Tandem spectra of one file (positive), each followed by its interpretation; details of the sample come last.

{"Id": "S1", "Charge": "1+", "PrecMz": 595.2213, "mz_array": [595.2214, 432.0966, 409.0803, 398.1180, 392.0763, 391.0703, 363.0751, 335.0078, 307.0130, 147.1166], "intensity_array": [999, 142, 54, 61, 159, 667, 135, 302, 541, 56], "ann": ["C33H34F3N2O3S+ precursor", "C26H15F3O3+•", "C22H15F2N2O2S+", "", "", "", "C21H13F2N2S+", "", "", "C11H15+"]}
Interpretation: Formula C33H33F3N2O3S ([M+H]+), rings plus double bonds: 17. No structure assigned. RT = 5.7 min

{"Id": "S2", "Charge": "1+", "PrecMz": 464.2271, "mz_array": [446.2179, 418.2213, 386.1953, 299.1635, 281.1532, 163.1478, 120.0653, 105.0697, 102.0548, 74.0599], "intensity_array": [350, 702, 342, 999, 328, 362, 310, 287, 348, 317], "ann": ["C24H32NO7+ (loss of H2O)", "C23H32NO6+ (loss of CH2O2)", "C22H28NO5+ (loss of C2H6O3)", "C19H23O3+", "C19H21O2+", "C12H19+", "C4H10NO3+", "C8H9+", "C4H8NO2+", "C3H8NO+"]}
Interpretation: C24H34NO8+; most likely C24H33NO8 as [M+H]+. No structure assigned. RT = 5.3 min

{"Id": "S3", "Charge": "1+", "PrecMz": 504.3161, "mz_array": [377.2317, 189.1633, 187.1479, 133.1010, 121.1010, 109.0645, 107.0853, 95.0853, 95.0489, 81.0697], "intensity_array": [330, 392, 372, 363, 329, 389, 372, 460, 999, 470], "ann": ["C22H33O5+", "C14H21+", "C14H19+", "C10H13+", "", "C7H9O+", "C8H11+", "C7H11+", "C6H7O+", "C6H9+"]}
Interpretation: C25H46NO9+; most likely C25H42O9 as [M+NH4]+. No structure assigned. This ion alone may not settle the call. RT = 5.3 min

{"Id": "S4", "Charge": "1+", "PrecMz": 467.2769, "mz_array": [467.2777, 449.2664, 407.2563, 311.1997, 295.1689, 283.1686, 251.1429, 113.0595, 111.0803, 109.1010], "intensity_array": [999, 225, 318, 491, 190, 277, 231, 364, 242, 252], "ann": ["C29H39O5+ precursor", "C29H37O4+ (loss of H2O)", "C27H35O3+ (loss of C2H4O2)", "C21H27O2+", "C20H23O2+", "C19H23O2+", "C18H19O+", "C6H9O2+", "C7H11O+", "C8H13+"]}
Interpretation: The ion is C29H39O5+. RT = 5.8 min

{"Id": "S5", "Charge": "1+", "PrecMz": 314.2105, "mz_array": [314.2109, 297.1837, 279.1736, 271.2050, 269.1894, 253.1945, 251.1788, 213.1632, 197.1320, 135.0437], "intensity_array": [807, 999, 459, 815, 835, 587, 579, 802, 500, 813], "ann": ["C20H28NO2+ precursor", "C20H25O2+ (loss of NH3)", "C20H23O+ (loss of H2O + NH3)", "C19H27O+ (loss of HNCO)", "C19H25O+ (loss of CH3NO)", "C19H25+ (loss of CH3NO2)", "C19H23+ (loss of CH5NO2)", "C16H21+", "C15H17+", "C8H7O2+"]}
Interpretation: The ion is C20H28NO2+. RT = 5.3 min

{"Id": "S6", "Charge": "1+", "PrecMz": 444.3673, "mz_array": [444.3676, 427.2803, 409.2718, 300.2890, 282.2785, 188.1278, 170.1170, 95.0854, 81.0697, 60.0445], "intensity_array": [878, 104, 130, 647, 405, 494, 94, 93, 106, 999], "ann": ["C25H50NO5+ precursor", "", "", "C18H38NO2+", "C18H36NO+", "C9H18NO3+", "C9H16NO2+", "C7H11+", "C6H9+", "C2H6NO+"]}
Interpretation: The ion is C25H50NO5+. RT = 6.4 min

{"Id": "S7", "Charge": "1+", "PrecMz": 311.1635, "mz_array": [311.1636, 255.1010, 229.0854, 217.0854, 215.0698, 203.0699, 185.0957, 107.0853, 95.0853, 81.0697], "intensity_array": [925, 207, 999, 141, 437, 320, 666, 374, 338, 372], "ann": ["C20H23O3+ precursor", "C16H15O3+ (loss of C4H8)", "C14H13O3+ (loss of C6H10)", "C13H13O3+ (loss of C7H10)", "C13H11O3+ (loss of C7H12)", "C12H11O3+", "C13H13O+", "C8H11+", "C7H11+", "C6H9+"]}
Interpretation: The ion is C20H23O3+. RT = 6.7 min

{"Id": "S8", "Charge": "1+", "PrecMz": 485.2879, "mz_array": [485.2895, 467.2780, 425.2677, 407.2567, 311.1996, 283.1685, 113.0594, 111.0802, 95.0489, 67.0542], "intensity_array": [946, 505, 157, 999, 301, 351, 223, 188, 649, 167], "ann": ["C29H41O6+ precursor", "C29H39O5+ (loss of H2O)", "C27H37O4+ (loss of C2H4O2)", "C27H35O3+ (loss of C2H6O3)", "C21H27O2+", "C19H23O2+", "C6H9O2+", "C7H11O+", "C6H7O+", "C5H7+"]}
Interpretation: Precursor ion composition C29H41O6+; no structure assigned. RT = 5.5 min

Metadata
Organism or sample type: Alternaria
MS platform: Q Exactive
Material: fungal culture extract
Time: 3 weeks
Extract: ethyl acetate
Method: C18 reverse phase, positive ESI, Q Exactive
Title: Chemical and Genetic Fungal Diversity
Keywords: LCMS, ALTERNARIA
